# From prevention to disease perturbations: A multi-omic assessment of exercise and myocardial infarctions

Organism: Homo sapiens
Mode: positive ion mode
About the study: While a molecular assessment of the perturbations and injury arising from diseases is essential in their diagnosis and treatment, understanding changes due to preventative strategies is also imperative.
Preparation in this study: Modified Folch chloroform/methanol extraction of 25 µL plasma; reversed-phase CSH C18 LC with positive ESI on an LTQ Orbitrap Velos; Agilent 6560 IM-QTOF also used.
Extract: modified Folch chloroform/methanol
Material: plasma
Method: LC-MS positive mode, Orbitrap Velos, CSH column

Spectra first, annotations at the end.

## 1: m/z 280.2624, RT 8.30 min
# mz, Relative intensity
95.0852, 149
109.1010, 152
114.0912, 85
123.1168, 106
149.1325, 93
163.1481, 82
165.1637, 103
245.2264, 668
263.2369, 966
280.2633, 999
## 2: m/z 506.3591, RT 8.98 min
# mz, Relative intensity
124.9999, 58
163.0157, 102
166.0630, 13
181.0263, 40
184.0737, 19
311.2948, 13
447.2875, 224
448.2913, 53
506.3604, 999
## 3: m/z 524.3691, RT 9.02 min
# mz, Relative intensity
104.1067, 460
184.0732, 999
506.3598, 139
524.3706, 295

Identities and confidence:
1 (280.2624): The ion is C18H34NO+.
Assigned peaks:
  280.2633 = precursor
  263.2369 = C18H31O+
  245.2264 = C18H29+
  165.1637 = C12H21+
  163.1481 = C12H19+
  149.1325 = C11H17+
  123.1168 = C9H15+
  114.0912 = C6H12NO+
  109.1010 = C8H13+
  95.0852 = C7H11+
2 (506.3591): Lipid LPC O-18:2 (C26H52NO6P, [M+H]+), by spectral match.
Assigned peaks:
  506.3604 = precursor
  447.2875 = C23H44O6P+
  184.0737 = C5H15NO4P+
  181.0263 = C5H10O5P+
  163.0157 = C5H8O4P+
  124.9999 = C2H6O4P+
3 (524.3691): Lipid: LPC 18:0 (C26H54NO7P, [M+H]+).
Assigned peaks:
  524.3706 = precursor
  506.3598 = C26H53NO6P+
  184.0732 = C5H15NO4P+
  104.1067 = C5H14NO+
